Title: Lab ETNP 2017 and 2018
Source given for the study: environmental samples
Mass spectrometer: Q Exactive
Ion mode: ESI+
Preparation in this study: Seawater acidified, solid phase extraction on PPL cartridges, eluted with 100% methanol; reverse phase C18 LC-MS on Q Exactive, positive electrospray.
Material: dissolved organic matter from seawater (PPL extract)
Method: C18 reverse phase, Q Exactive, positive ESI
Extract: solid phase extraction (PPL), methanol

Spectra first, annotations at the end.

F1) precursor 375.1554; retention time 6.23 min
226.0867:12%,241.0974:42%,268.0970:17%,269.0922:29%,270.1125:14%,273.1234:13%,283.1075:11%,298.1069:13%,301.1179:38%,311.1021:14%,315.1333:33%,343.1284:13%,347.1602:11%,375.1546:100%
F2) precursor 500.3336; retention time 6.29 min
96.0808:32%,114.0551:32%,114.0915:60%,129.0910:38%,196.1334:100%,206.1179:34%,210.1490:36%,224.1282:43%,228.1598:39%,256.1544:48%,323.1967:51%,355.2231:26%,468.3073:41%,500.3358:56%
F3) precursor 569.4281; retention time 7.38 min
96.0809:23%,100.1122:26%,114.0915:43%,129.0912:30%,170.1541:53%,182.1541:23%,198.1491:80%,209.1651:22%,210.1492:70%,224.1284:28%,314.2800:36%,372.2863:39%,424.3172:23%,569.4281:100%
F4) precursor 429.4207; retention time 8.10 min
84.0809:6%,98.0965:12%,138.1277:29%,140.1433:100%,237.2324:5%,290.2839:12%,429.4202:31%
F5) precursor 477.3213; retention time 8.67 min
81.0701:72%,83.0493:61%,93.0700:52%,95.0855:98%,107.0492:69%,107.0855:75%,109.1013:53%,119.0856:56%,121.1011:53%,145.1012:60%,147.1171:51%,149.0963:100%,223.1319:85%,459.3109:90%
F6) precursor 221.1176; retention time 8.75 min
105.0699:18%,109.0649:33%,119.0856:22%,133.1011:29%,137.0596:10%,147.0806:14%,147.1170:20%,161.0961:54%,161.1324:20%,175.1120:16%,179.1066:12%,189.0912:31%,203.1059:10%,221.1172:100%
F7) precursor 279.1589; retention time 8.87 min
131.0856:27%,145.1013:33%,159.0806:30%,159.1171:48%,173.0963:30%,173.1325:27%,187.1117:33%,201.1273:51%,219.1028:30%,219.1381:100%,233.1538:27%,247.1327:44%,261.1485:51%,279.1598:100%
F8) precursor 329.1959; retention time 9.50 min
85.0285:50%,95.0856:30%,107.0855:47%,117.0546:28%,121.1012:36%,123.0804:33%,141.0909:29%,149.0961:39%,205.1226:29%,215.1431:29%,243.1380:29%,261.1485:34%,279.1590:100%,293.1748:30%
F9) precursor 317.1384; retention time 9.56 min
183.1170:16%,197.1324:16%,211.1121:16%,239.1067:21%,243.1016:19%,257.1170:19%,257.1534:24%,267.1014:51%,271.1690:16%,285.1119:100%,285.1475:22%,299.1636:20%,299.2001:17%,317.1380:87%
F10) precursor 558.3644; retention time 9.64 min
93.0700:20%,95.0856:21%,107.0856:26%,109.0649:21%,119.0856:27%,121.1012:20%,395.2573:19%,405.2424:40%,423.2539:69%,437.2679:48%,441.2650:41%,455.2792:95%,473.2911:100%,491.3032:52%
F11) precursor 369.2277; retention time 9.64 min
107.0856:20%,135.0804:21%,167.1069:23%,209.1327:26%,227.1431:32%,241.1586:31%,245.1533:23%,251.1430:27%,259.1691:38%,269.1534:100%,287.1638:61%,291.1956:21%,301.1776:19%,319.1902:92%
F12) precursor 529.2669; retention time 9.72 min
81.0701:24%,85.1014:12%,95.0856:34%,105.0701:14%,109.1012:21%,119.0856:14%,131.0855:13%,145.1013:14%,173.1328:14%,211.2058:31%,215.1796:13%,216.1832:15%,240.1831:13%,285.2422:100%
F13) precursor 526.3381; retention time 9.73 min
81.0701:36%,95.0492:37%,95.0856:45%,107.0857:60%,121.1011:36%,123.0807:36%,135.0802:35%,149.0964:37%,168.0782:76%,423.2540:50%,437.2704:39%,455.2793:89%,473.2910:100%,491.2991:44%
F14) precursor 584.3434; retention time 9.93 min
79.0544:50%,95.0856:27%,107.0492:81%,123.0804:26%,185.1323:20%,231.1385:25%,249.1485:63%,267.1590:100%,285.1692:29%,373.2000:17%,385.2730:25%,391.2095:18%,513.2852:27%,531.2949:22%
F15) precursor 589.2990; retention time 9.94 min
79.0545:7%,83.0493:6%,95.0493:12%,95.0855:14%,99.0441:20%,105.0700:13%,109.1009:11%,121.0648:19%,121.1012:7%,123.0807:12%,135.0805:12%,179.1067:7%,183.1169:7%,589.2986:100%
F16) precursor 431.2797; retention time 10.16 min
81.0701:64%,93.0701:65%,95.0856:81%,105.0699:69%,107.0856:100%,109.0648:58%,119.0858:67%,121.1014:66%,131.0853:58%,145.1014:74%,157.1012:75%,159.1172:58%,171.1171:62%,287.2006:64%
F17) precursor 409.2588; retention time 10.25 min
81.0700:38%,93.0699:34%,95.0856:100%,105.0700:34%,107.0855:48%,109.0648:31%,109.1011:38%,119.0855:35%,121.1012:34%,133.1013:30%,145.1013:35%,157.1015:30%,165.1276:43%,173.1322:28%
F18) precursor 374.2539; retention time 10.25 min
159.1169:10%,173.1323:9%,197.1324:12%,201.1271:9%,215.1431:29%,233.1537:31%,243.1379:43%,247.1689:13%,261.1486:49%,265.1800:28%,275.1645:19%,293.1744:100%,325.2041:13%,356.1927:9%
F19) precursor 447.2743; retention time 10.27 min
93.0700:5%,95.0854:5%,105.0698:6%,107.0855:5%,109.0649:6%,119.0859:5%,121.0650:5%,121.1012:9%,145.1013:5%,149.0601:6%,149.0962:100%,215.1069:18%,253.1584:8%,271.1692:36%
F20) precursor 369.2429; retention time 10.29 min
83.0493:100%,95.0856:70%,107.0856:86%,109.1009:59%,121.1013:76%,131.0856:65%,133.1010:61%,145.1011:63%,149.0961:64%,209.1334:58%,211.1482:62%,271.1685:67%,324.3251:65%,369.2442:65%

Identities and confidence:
F1 (375.1554): Ion C19H23N2O6+, likely [M+H]+ of C19H22N2O6; structure open.
Peak assignments: 375.1546 C19H23N2O6+ precursor; 347.1602 C18H23N2O5+ (loss of CO); 343.1284 C18H19N2O5+ (loss of CH4O); 315.1333 C17H19N2O4+ (loss of C2H4O2); 311.1021 C17H15N2O4+ (loss of C2H8O2); 301.1179 C16H17N2O4+ (loss of C3H6O2); 298.1069 C17H16NO4+ (loss of C2H7NO2); 283.1075 C16H15N2O3+ (loss of C3H8O3); 273.1234 C15H17N2O3+; 270.1125 C16H16NO3+; 269.0922 C15H13N2O3+; 268.0970 C16H14NO3+; 241.0974 C14H13N2O2+; 226.0867 C14H12NO2+
F2 (500.3336): Ion C25H46N3O7+, likely [M+H]+ of C25H45N3O7; structure open.
Peak assignments: 500.3358 C25H46N3O7+ precursor; 468.3073 C24H42N3O6+ (loss of CH4O); 355.2231 C18H31N2O5+; 323.1967 C17H27N2O4+; 256.1544 C13H22NO4+; 228.1598 C12H22NO3+; 224.1282 C12H18NO3+; 210.1490 C12H20NO2+; 206.1179 C12H16NO2+; 196.1334 C11H18NO2+; 129.0910 C7H13O2+; 114.0915 C6H12NO+; 114.0551 C5H8NO2+; 96.0808 C6H10N+
F3 (569.4281): Ion C30H57N4O6+, likely [M+H]+ of C30H56N4O6; structure open.
Peak assignments: 569.4281 C30H57N4O6+ precursor; 424.3172 C23H42N3O4+; 372.2863 C19H38N3O4+; 314.2800 C17H36N3O2+; 224.1284 C12H18NO3+; 210.1492 C12H20NO2+; 209.1651 C12H21N2O+; 198.1491 C11H20NO2+; 182.1541 C11H20NO+; 170.1541 C10H20NO+; 129.0912 C7H13O2+; 114.0915 C6H12NO+; 100.1122 C6H14N+; 96.0809 C6H10N+
F4 (429.4207): Ion C29H53N2+, likely [M+H]+ of C29H52N2; structure open.
Peak assignments: 429.4202 C29H53N2+ precursor; 290.2839 C20H36N+; 237.2324 C15H29N2+; 140.1433 C9H18N+; 138.1277 C9H16N+; 98.0965 C6H12N+; 84.0809 C5H10N+
Ranked candidates for C29H52N2 [M+H]+: CC(C)=CCNCCCCN(CC=C(C)C)CC1C(C)=CCC2C(C)(C)CCCC12C: 0.43; other: 0.57
F5 (477.3213): Composition C28H45O6+; not identified further.
Peak assignments: 459.3109 C28H43O5+ (loss of H2O); 149.0963 C10H13O+; 147.1171 C11H15+; 145.1012 C11H13+; 121.1011 C9H13+; 119.0856 C9H11+; 109.1013 C8H13+; 107.0855 C8H11+; 107.0492 C7H7O+; 95.0855 C7H11+; 93.0700 C7H9+; 83.0493 C5H7O+; 81.0701 C6H9+
F6 (221.1176): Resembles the [M+H]+ spectrum of Methyl jasmonate (CCC=CCC1C(=O)CCC1CC(=O)OC, m/z 225.1485); the precursor differs by -H4. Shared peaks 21, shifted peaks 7. So [M+H]+ of C13H16O3. The scaffold is a hypothesis.
Peak assignments: 221.1172 C13H17O3+ precursor; 203.1059 C13H15O2+ (loss of H2O); 189.0912 C12H13O2+ (loss of CH4O); 175.1120 C12H15O+ (loss of CH2O2); 161.0961 C11H13O+ (loss of C2H4O2); 147.1170 C11H15+ (loss of C2H2O3); 147.0806 C10H11O+ (loss of C3H6O2); 137.0596 C8H9O2+ (loss of C5H8O); 133.1011 C10H13+ (loss of C3H4O3); 119.0856 C9H11+; 109.0649 C7H9O+; 105.0699 C8H9+
F7 (279.1589): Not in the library, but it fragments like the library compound (CC(C(=O)O)=C1CCC2(C)CCC(=O)C(C)C2C1=O) offset by +14.0157 = +CH2. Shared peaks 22, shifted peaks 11. Formula C16H22O4, [M+H]+. Treat the relationship as a lead only.
Peak assignments: 279.1598 C16H23O4+ precursor; 261.1485 C16H21O3+ (loss of H2O); 247.1327 C15H19O3+ (loss of CH4O); 233.1538 C15H21O2+ (loss of CH2O2); 219.1381 C14H19O2+ (loss of C2H4O2); 201.1273 C14H17O+ (loss of C2H6O3); 187.1117 C13H15O+ (loss of C3H8O3); 173.1325 C13H17+; 173.0963 C12H13O+; 159.1171 C12H15+; 159.0806 C11H11O+; 145.1013 C11H13+; 131.0856 C10H11+
F8 (329.1959): Ion C17H29O6+, likely [M+H]+ of C17H28O6; structure open.
Peak assignments: 293.1748 C17H25O4+ (loss of 2 H2O); 279.1590 C16H23O4+ (loss of CH6O2); 261.1485 C16H21O3+ (loss of CH8O3); 243.1380 C16H19O2+ (loss of CH10O4); 215.1431 C15H19O+; 149.0961 C10H13O+; 141.0909 C8H13O2+; 123.0804 C8H11O+; 121.1012 C9H13+; 117.0546 C5H9O3+; 107.0855 C8H11+; 95.0856 C7H11+; 85.0285 C4H5O2+
F9 (317.1384): Composition C18H21O5+; not identified further.
Peak assignments: 317.1380 C18H21O5+ precursor; 285.1119 C17H17O4+ (loss of CH4O); 267.1014 C17H15O3+ (loss of CH6O2); 257.1170 C16H17O3+ (loss of C2H4O2); 243.1016 C15H15O3+ (loss of C3H6O2); 239.1067 C16H15O2+ (loss of C2H6O3); 211.1121 C15H15O+; 197.1324 C15H17+; 183.1170 C14H15+
F10 (558.3644): Ion C29H52NO9+, likely [M+NH4]+ of C29H48O9; structure open.
Peak assignments: 473.2911 C28H41O6+ (loss of CH11NO3); 455.2792 C28H39O5+; 441.2650 C27H37O5+; 395.2573 C26H35O3+; 121.1012 C9H13+; 119.0856 C9H11+; 109.0649 C7H9O+; 107.0856 C8H11+; 95.0856 C7H11+; 93.0700 C7H9+
F11 (369.2277): Ion C20H33O6+, likely [M+H]+ of C20H32O6; structure open.
Peak assignments: 319.1902 C19H27O4+ (loss of CH6O2); 291.1956 C18H27O3+ (loss of C2H6O3); 287.1638 C18H23O3+ (loss of C2H10O3); 269.1534 C18H21O2+; 259.1691 C17H23O2+; 251.1430 C18H19O+; 241.1586 C17H21O+; 167.1069 C10H15O2+; 135.0804 C9H11O+; 107.0856 C8H11+
F12 (529.2669): Composition C23H45O11S+; not identified further. This ion alone may not settle the call.
Peak assignments: 285.2422 C17H33O3+; 215.1796 C16H23+; 211.2058 C14H27O+; 173.1328 C13H17+; 145.1013 C11H13+; 131.0855 C10H11+; 119.0856 C9H11+; 109.1012 C8H13+; 105.0701 C8H9+; 95.0856 C7H11+; 85.1014 C6H13+; 81.0701 C6H9+
F13 (526.3381): Composition C28H48NO8+; not identified further.
Peak assignments: 491.2991 C28H43O7+ (loss of H2O + NH3); 473.2910 C28H41O6+ (loss of 2 H2O + NH3); 455.2793 C28H39O5+ (loss of H9NO3); 437.2704 C28H37O4+ (loss of H11NO4); 423.2540 C27H35O4+; 168.0782 C9H12O3+•; 149.0964 C10H13O+; 135.0802 C9H11O+; 123.0807 C8H11O+; 121.1011 C9H13+; 107.0857 C8H11+; 95.0856 C7H11+; 95.0492 C6H7O+; 81.0701 C6H9+
F14 (584.3434): Ion C30H50NO10+, likely [M+NH4]+ of C30H46O10; structure open.
Peak assignments: 531.2949 C30H43O8+ (loss of 2 H2O + NH3); 513.2852 C30H41O7+ (loss of H9NO3); 385.2730 C25H37O3+; 285.1692 C15H25O5+; 267.1590 C15H23O4+; 249.1485 C15H21O3+; 231.1385 C15H19O2+; 185.1323 C14H17+; 123.0804 C8H11O+; 107.0492 C7H7O+; 95.0856 C7H11+; 79.0544 C6H7+
F15 (589.2990): Ion C30H46NaO10+, likely [M+Na]+ of C30H46O10; structure open. This ion alone may not settle the call.
Peak assignments: 589.2986 C30H46NaO10+ precursor; 183.1169 C14H15+; 179.1067 C11H15O2+; 135.0805 C9H11O+; 123.0807 C8H11O+; 121.1012 C9H13+; 121.0648 C8H9O+; 109.1009 C8H13+; 105.0700 C8H9+; 99.0441 C5H7O2+; 95.0855 C7H11+; 95.0493 C6H7O+; 83.0493 C5H7O+; 79.0545 C6H7+
F16 (431.2797): Composition C26H39O5+; not identified further.
Peak assignments: 287.2006 C19H27O2+; 171.1171 C13H15+; 159.1172 C12H15+; 157.1012 C12H13+; 145.1014 C11H13+; 131.0853 C10H11+; 121.1014 C9H13+; 119.0858 C9H11+; 109.0648 C7H9O+; 107.0856 C8H11+; 105.0699 C8H9+; 95.0856 C7H11+; 93.0701 C7H9+; 81.0701 C6H9+
Ranked candidates for C26H38O5 [M+H]+: Resocortol butyrate, CCCC(=O)OC1(C(=O)CC)CCC2C3CCC4=CC(=O)CCC4(C)C3C(O)CC21C: 0.12; other: 0.88
F17 (409.2588): Composition C23H37O6+; not identified further.
Peak assignments: 173.1322 C13H17+; 165.1276 C11H17O+; 157.1015 C12H13+; 145.1013 C11H13+; 133.1013 C10H13+; 121.1012 C9H13+; 119.0855 C9H11+; 109.1011 C8H13+; 109.0648 C7H9O+; 107.0855 C8H11+; 105.0700 C8H9+; 95.0856 C7H11+; 93.0699 C7H9+; 81.0700 C6H9+
F18 (374.2539): Ion C19H36NO6+, likely [M+NH4]+ of C19H32O6; structure open.
Peak assignments: 293.1744 C17H25O4+ (loss of C2H11NO2); 275.1645 C17H23O3+ (loss of C2H13NO3); 265.1800 C16H25O3+; 261.1486 C16H21O3+; 247.1689 C16H23O2+; 243.1379 C16H19O2+; 201.1271 C14H17O+; 197.1324 C15H17+; 173.1323 C13H17+; 159.1169 C12H15+
F19 (447.2743): Composition C26H39O6+; not identified further.
Peak assignments: 271.1692 C18H23O2+; 253.1584 C18H21O+; 215.1069 C14H15O2+; 149.0962 C10H13O+; 149.0601 C9H9O2+; 145.1013 C11H13+; 121.1012 C9H13+; 121.0650 C8H9O+; 119.0859 C9H11+; 109.0649 C7H9O+; 107.0855 C8H11+; 105.0698 C8H9+; 95.0854 C7H11+; 93.0700 C7H9+
F20 (369.2429): Composition C24H33O3+; not identified further.
Peak assignments: 369.2442 C24H33O3+ precursor; 271.1685 C18H23O2+ (loss of C6H10O); 211.1482 C16H19+; 209.1334 C16H17+; 149.0961 C10H13O+; 145.1011 C11H13+; 133.1010 C10H13+; 131.0856 C10H11+; 121.1013 C9H13+; 109.1009 C8H13+; 107.0856 C8H11+; 95.0856 C7H11+; 83.0493 C5H7O+
